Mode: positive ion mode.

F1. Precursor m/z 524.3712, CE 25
524.3735 <39.18> C26H55NO7P+ (precursor), 506.3597 <12.87> C26H53NO6P+ (loss of H2O), 386.6506 <6.14>, 309.9612 <6.03>, 184.0732 <100.00> C5H15NO4P+, 110.9528 <6.42>, 104.1072 <70.61> C5H14NO+
Result: lysophosphatidylcholine; LPC 18:0; C26H54NO7P; [M+H]+. The spectrum gives chain length, not branching or attachment site. RT = 1294 s

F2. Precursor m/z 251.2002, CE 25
251.2007 <100.00> C16H27O2+ (precursor), 233.1900 <37.01> C16H25O+ (loss of H2O), 215.1796 <31.98> C16H23+ (loss of 2 H2O), 197.0257 <13.05>, 191.1799 <16.24> C14H23+ (loss of C2H4O2), 167.1063 <11.16> C10H15O2+ (loss of C6H12), 159.1156 <14.73>, 149.1312 <16.05>, 149.0968 <15.72> C10H13O+, 135.1168 <11.63> C10H15+, 135.0805 <13.84> C9H11O+, 133.1019 <16.97> C10H13+, 127.1113 <13.07> C8H15O+, 121.1014 <34.94> C9H13+, 119.0859 <21.55> C9H11+, 113.0964 <23.60> C7H13O+, 109.1014 <17.52> C8H13+, 107.0857 <16.54> C8H11+, 98.9846 <11.94>, 97.0651 <19.13> C6H9O+, 95.0860 <44.24> C7H11+, 93.0704 <16.15> C7H9+, 85.0655 <12.30> C5H9O+, 81.0705 <32.52> C6H9+, 79.0546 <13.29> C6H7+
Result: The ion is C16H27O2+. (p = 1.00). RT = 1292 s

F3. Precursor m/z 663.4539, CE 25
663.4518 <10.33> C42H64O4P+ (precursor), 607.3904 <41.46> C38H56O4P+ (loss of C4H8), 551.3272 <71.04> C34H48O4P+, 495.2648 <100.00> C30H40O4P+, 439.2022 <21.22> C26H32O4P+
Result: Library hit: Tris(2,4-di-tert-butylphenyl)phosphate; C42H63O4P; [M+H]+; CC(C)(C)c1ccc(OP(=O)(Oc2ccc(C(C)(C)C)cc2C(C)(C)C)Oc2ccc(C(C)(C)C)cc2C(C)(C)C)c(C(C)(C)C)c1. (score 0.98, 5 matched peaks). RT = 1293 s

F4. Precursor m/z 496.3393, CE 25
496.3380 <52.83> C24H51NO7P+ (precursor), 478.3281 <13.83> C24H49NO6P+ (loss of H2O), 301.2146 <5.35>, 229.1749 <6.05>, 184.0730 <100.00> C5H15NO4P+, 159.0777 <5.71>, 104.1072 <73.97> C5H14NO+, 89.8854 <4.68>, 86.0970 <4.37> C5H12N+
Result: Lipid: LPC 16:0 (C24H50NO7P, [M+H]+). RT = 1292 s

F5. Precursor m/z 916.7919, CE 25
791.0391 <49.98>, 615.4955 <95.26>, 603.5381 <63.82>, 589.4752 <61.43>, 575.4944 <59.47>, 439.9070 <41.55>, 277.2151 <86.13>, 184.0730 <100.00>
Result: Not annotated. RT = 1294 s

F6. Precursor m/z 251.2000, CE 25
251.2002 <100.00> C16H27O2+ (precursor), 233.1899 <25.22> C16H25O+ (loss of H2O), 215.1794 <28.22> C16H23+ (loss of 2 H2O), 191.1798 <17.44> C14H23+ (loss of C2H4O2), 170.8363 <10.39>, 167.1043 <12.18>, 147.1166 <21.22> C11H15+, 145.1008 <14.44>, 135.1165 <14.50> C10H15+, 135.0803 <23.24> C9H11O+, 133.1010 <16.13> C10H13+, 127.1111 <13.50> C8H15O+, 123.1171 <11.46> C9H15+, 123.0804 <14.59> C8H11O+, 121.1009 <27.81> C9H13+, 119.0853 <19.24> C9H11+, 113.0956 <15.89> C7H13O+, 110.9417 <9.01>, 109.1009 <21.36> C8H13+, 107.0854 <11.76> C8H11+, 98.9842 <14.22>, 95.0854 <18.48> C7H11+, 93.0702 <15.48> C7H9+, 85.0650 <9.89> C5H9O+, 83.0852 <9.72> C6H11+, 81.0704 <25.17> C6H9+, 79.0539 <11.10> C6H7+
Result: The ion is C16H27O2+. (p = 1.00). RT = 1299 s

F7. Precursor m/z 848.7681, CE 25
577.5168 <12.89>, 575.5024 <100.00> C37H67O4+, 551.5022 <40.97> C35H67O4+, 549.4858 <18.04>, 263.2365 <4.60> C18H31O+, 239.2360 <7.53>, 184.0728 <25.71>, 123.1169 <4.43> C9H15+, 109.1011 <5.45> C8H13+, 95.0859 <10.15> C7H11+, 83.0863 <7.34> C6H11+, 81.0705 <8.98> C6H9+
Result: Level 3: TG 50:2 | C53H98O6 | [M+NH4]+. RT = 1298 s

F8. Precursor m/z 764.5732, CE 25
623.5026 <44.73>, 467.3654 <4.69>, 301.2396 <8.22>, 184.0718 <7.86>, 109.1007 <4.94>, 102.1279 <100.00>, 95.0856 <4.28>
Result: Unassigned. RT = 1293 s

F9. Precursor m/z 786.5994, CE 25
786.6023 <4.61> C44H85NO8P+ (precursor), 184.0730 <100.00> C5H15NO4P+
Result: The ion is C44H85NO8P+. (p = 1.00). RT = 1294 s

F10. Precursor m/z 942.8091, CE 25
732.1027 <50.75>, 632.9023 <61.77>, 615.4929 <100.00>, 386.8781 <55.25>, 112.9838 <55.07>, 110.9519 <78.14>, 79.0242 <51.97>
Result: No confident match or formula. RT = 1298 s

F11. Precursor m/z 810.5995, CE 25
810.5988 <5.76> C46H85NO8P+ (precursor), 184.0730 <100.00> C5H15NO4P+, 86.0968 <4.38> C5H12N+
Result: Fragments are those of a phosphatidylcholine. Mass fits PC 38:4, C46H84NO8P, as [M+H]+. RT = 1293 s

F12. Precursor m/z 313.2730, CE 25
313.2728 <100.00> C19H37O3+ (precursor), 301.2222 <16.00>, 271.2265 <19.19> C16H31O3+ (loss of C3H6), 217.1964 <7.85> C16H25+ (loss of C3H12O3), 154.9228 <5.96>, 144.9214 <7.08>, 110.9566 <7.13>, 109.1017 <8.97> C8H13+, 98.0732 <5.99>, 97.1015 <9.89> C7H13+, 95.0858 <16.74> C7H11+, 85.1018 <10.20> C6H13+, 83.0860 <6.30> C6H11+, 81.0704 <15.76> C6H9+
Result: The ion is C19H37O3+. Possibly formed in the source. (p = 1.00). RT = 1292 s

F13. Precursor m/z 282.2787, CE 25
282.2777 <100.00> C18H36NO+ (precursor), 265.2526 <24.55> C18H33O+ (loss of NH3), 247.2415 <30.81> C18H31+ (loss of H2O + NH3), 187.8491 <4.29>, 163.1479 <6.84>, 153.8096 <4.87>, 149.1320 <9.44> C11H17+, 139.1111 <5.51> C9H15O+, 135.1167 <8.78> C10H15+, 128.1075 <6.87> C7H14NO+, 125.0958 <5.21> C8H13O+, 123.1171 <5.20> C9H15+, 121.1007 <8.61> C9H13+, 114.0910 <8.76> C6H12NO+, 111.1167 <9.14> C8H15+, 110.9561 <5.10>, 109.1010 <8.31> C8H13+, 97.1012 <10.96> C7H13+, 97.0651 <6.17> C6H9O+, 95.0856 <14.72> C7H11+, 83.0857 <12.79> C6H11+, 81.0700 <8.28> C6H9+, 77.9850 <4.57>
Result: [M+H]+ of C18H35NO. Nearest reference: FA 18:1 amide; the fit is partial. Double-bond position and branching are not determined. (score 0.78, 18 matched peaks). RT = 1295 s

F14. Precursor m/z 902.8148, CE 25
605.5583 <16.80>, 603.5333 <100.00> C39H71O4+, 602.5204 <8.62>, 601.5179 <17.98> C39H69O4+, 575.4979 <9.36>, 501.8617 <4.05>, 339.2905 <4.54> C21H39O3+, 293.2115 <7.78> C18H29O3+, 265.2519 <7.54> C18H33O+, 184.0742 <6.81>, 135.1169 <7.23> C10H15+, 123.1172 <4.04> C9H15+, 109.1011 <7.54> C8H13+, 95.0856 <9.21> C7H11+, 83.0860 <5.20> C6H11+, 81.0700 <4.40> C6H9+
Result: triacylglycerol; TG 54:3; C57H104O6; [M+NH4]+. RT = 1291 s

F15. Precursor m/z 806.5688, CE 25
806.5694 <4.75> C46H81NO8P+ (precursor), 184.0730 <100.00> C5H15NO4P+
Result: [M+H]+ of PC 38:6, C46H80NO8P. (p = 0.96). RT = 1294 s

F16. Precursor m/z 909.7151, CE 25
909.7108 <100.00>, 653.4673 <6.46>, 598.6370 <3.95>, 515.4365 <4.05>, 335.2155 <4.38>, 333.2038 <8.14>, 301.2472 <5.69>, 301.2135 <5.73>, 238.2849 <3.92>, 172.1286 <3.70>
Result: No annotation. RT = 1295 s

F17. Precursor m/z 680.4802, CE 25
663.4516 <58.20>, 607.3907 <83.79> C38H56O4P+ (loss of C4H11N), 551.3287 <93.90> C34H48O4P+, 495.2653 <100.00> C30H40O4P+, 439.2014 <10.98>, 331.1996 <7.72>, 301.2241 <6.23>, 184.0732 <20.98> C5H15NO4P+, 110.9458 <7.79>
Result: The ion is C42H67NO4P+. (p = 0.91). RT = 1295 s

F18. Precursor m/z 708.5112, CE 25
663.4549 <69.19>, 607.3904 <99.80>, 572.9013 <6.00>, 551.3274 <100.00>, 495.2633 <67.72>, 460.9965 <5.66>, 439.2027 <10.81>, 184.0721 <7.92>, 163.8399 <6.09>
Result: Not annotated. RT = 1296 s

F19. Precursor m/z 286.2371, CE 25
269.2109 <54.79> C16H29O3+ (loss of NH3), 251.2002 <100.00> C16H27O2+ (loss of H2O + NH3), 233.1878 <12.25>, 223.2043 <11.17>, 195.9320 <10.00>, 155.1436 <15.04> C10H19O+, 141.1277 <13.77> C9H17O+, 95.0857 <8.68> C7H11+
Result: C16H32NO3+; most likely C16H28O3 as [M+NH4]+. No structure assigned. (p = 0.85). RT = 1296 s

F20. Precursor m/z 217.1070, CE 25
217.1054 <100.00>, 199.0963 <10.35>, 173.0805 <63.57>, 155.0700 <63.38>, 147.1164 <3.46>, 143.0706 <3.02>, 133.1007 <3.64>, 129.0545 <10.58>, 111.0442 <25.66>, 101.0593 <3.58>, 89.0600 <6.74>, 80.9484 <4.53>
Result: Unassigned. RT = 1296 s

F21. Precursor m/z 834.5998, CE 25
834.5974 <6.30> C48H85NO8P+ (precursor), 184.0729 <100.00> C5H15NO4P+, 86.0967 <4.06> C5H12N+
Result: C48H85NO8P+; most likely C48H84NO8P as [M+H]+. No structure assigned. (p = 1.00). RT = 1294 s

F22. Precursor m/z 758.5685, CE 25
758.5698 <6.98> C42H81NO8P+ (precursor), 184.0730 <100.00> C5H15NO4P+
Result: [M+H]+ of PC 34:2, C42H80NO8P. (p = 0.99). RT = 1298 s

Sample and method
Sample origin: Mus musculus
Instrument: Thermo Q Exactive Plus Orbitrap
Study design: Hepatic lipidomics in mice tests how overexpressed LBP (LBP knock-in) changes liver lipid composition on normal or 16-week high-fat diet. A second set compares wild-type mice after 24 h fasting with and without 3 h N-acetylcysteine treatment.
This injection: time: 3 h NAC; method: positive mode, reversed phase C18; material: liver; genotype: wild type; treatment: 24 h fasting then N-acetylcysteine
Study: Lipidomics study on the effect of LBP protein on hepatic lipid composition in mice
